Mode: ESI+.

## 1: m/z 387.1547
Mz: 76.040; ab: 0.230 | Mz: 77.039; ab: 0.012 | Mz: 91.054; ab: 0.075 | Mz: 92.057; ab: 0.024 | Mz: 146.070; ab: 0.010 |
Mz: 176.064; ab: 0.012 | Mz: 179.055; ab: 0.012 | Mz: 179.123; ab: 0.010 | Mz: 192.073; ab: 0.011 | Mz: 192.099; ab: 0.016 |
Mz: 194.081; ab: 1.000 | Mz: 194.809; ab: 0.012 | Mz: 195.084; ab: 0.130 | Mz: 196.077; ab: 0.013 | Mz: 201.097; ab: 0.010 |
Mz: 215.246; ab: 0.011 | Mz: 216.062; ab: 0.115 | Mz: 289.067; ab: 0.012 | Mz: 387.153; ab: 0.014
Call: The ion is C20H23N2O6+. Elutes at 3.2 min.
Peaks:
- 76.040 = C2H6NO2+
- 91.054 = C7H7+
- 194.081 = C10H12NO3+
- 216.062 = C9H12O6+•
- 387.153 = C20H23N2O6+ (precursor)

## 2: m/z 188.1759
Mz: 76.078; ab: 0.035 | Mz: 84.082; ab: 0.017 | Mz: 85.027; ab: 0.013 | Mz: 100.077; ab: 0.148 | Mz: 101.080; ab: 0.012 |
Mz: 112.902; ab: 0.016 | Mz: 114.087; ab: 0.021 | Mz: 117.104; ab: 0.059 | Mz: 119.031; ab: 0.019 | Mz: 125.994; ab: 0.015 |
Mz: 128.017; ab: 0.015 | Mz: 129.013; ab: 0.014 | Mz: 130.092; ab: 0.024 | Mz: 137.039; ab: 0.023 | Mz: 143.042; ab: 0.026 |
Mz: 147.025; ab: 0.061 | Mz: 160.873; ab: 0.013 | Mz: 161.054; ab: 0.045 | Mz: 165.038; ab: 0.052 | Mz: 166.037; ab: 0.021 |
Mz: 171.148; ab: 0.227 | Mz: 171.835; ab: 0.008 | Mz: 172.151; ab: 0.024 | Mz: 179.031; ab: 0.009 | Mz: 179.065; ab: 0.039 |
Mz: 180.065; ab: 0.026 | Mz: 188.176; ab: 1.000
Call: C9H22N3O+; most likely C9H21N3O as [M+H]+. No structure assigned. Elutes at 0.3 min.
Peaks:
- 84.082 = C5H10N+
- 100.077 = C5H10NO+ (loss of C4H12N2)
- 117.104 = C5H13N2O+ (loss of C4H9N)
- 171.148 = C9H19N2O+ (loss of NH3)
- 188.176 = C9H22N3O+ (precursor)

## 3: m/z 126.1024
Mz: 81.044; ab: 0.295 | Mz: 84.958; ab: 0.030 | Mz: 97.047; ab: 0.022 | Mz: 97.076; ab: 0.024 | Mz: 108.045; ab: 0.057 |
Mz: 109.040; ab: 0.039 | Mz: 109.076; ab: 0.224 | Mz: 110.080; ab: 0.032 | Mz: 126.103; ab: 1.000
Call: C6H12N3+; most likely C6H11N3 as [M+H]+. No structure assigned. Elutes at 0.3 min.
Peaks:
- 81.044 = C4H5N2+ (loss of C2H7N)
- 97.076 = C5H9N2+ (loss of CH3N)
- 109.076 = C6H9N2+ (loss of NH3)
- 126.103 = C6H12N3+ (precursor)

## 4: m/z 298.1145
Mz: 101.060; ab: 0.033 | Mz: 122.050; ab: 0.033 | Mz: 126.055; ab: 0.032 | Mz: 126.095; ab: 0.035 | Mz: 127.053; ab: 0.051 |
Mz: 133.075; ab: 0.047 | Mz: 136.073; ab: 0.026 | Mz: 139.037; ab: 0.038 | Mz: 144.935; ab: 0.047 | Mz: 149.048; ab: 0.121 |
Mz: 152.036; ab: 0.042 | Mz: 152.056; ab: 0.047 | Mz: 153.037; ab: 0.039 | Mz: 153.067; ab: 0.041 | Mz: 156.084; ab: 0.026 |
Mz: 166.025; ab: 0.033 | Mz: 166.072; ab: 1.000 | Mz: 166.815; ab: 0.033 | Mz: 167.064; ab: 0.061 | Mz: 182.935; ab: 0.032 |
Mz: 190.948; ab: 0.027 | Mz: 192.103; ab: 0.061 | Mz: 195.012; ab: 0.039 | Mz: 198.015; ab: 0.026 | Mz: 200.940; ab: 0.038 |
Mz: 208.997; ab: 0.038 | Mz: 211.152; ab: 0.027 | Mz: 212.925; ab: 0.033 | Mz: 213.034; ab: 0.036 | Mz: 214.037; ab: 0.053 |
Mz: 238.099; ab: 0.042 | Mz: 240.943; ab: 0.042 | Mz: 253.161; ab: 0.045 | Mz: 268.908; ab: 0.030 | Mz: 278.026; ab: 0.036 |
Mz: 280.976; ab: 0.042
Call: The ion is C11H16N5O5+. Elutes at 0.9 min.
Peaks:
- 149.048 = C8H7NO2+•
- 152.056 = C5H6N5O+
- 153.067 = C7H9N2O2+
- 166.072 = C6H8N5O+

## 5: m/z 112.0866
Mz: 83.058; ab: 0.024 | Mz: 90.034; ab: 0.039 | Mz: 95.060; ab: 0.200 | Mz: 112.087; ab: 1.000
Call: C5H10N3+; most likely C5H9N3 as [M+H]+. No structure assigned. Elutes at 0.3 min.
Peaks:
- 95.060 = C5H7N2+ (loss of NH3)
- 112.087 = C5H10N3+ (precursor)
Possible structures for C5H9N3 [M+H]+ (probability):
- Betazole, NCCc1ccn[nH]1 0.37
- Histamine, NCCc1c[nH]cn1 0.07
- other 0.56

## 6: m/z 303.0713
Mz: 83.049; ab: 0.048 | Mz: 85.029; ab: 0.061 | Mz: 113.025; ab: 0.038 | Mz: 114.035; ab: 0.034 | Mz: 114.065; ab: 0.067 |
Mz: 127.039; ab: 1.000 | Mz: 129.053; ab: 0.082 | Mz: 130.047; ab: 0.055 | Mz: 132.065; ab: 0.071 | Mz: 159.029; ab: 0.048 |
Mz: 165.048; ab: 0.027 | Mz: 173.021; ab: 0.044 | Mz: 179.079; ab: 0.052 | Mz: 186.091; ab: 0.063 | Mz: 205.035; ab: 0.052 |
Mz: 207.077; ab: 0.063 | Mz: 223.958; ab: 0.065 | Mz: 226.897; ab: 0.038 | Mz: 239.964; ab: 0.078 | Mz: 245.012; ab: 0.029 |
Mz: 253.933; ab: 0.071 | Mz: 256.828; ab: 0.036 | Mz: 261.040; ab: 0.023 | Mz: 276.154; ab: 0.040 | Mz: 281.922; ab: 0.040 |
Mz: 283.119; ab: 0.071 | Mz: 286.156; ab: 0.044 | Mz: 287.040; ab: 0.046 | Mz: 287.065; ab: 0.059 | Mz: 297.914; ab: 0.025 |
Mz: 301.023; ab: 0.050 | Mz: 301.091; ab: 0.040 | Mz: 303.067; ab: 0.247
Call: The ion is C11H12N4NaO5+. This ion alone may not settle the call. Elutes at 0.9 min.
Peaks:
- 83.049 = C5H7O+
- 85.029 = C4H5O2+
- 127.039 = C6H7O3+
- 132.065 = C5H10NO3+
- 173.021 = C8H6NaO3+
- 205.035 = C8H5N4O3+ (loss of C3H7NaO2)
- 207.077 = C10H11N2O3+ (loss of CHN2NaO2)
- 287.040 = C10H8N4NaO5+ (loss of CH4)

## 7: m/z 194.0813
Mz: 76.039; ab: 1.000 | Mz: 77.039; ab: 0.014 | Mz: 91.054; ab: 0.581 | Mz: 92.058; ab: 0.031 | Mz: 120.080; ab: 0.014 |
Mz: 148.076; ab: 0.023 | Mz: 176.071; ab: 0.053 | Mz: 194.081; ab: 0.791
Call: C10H11NO3, seen as [M+H]+. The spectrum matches Phenylacetylglycine, O=C(O)CNC(=O)Cc1ccccc1 (MSI level 2). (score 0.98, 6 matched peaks). Elutes at 3.2 min.
Peaks:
- 76.039 = C2H6NO2+
- 77.039 = C6H5+ phenyl
- 91.054 = C7H7+ benzyl/tropylium
- 120.080 = C8H10N+ (loss of C2H2O3)
- 176.071 = C10H10NO2+ (loss of H2O)
- 194.081 = C10H12NO3+ (precursor)

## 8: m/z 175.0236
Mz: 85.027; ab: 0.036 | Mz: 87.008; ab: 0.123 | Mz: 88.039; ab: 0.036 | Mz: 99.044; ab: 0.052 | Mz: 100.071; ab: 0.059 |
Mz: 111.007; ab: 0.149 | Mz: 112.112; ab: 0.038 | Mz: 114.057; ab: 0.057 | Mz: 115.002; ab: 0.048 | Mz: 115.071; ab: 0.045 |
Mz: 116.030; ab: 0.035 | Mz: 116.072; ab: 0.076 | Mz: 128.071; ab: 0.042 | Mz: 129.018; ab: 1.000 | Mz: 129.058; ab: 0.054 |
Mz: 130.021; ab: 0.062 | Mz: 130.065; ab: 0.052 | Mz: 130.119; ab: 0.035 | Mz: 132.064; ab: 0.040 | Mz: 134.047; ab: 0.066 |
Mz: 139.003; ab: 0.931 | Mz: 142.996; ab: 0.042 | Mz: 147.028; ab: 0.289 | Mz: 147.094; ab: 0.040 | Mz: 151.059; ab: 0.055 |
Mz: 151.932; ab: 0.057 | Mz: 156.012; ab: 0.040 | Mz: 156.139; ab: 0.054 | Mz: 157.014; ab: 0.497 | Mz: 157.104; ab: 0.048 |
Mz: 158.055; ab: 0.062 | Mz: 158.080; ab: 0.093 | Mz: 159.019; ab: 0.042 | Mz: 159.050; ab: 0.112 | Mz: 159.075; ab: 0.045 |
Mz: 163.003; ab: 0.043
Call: The ion is C6H7O6+. May be an in-source fragment. Elutes at 0.4 min.
Peaks:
- 87.008 = C3H3O3+ (loss of C3H4O3)
- 111.007 = C5H3O3+ (loss of CH2O2 + H2O)
- 115.002 = C4H3O4+ (loss of C2H4O2)
- 129.018 = C5H5O4+ (loss of CH2O2)
- 147.028 = C5H7O5+ (loss of CO)
- 157.014 = C6H5O5+ (loss of H2O)

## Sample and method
Acquired on: maXis
Run type: pooled QC
Title: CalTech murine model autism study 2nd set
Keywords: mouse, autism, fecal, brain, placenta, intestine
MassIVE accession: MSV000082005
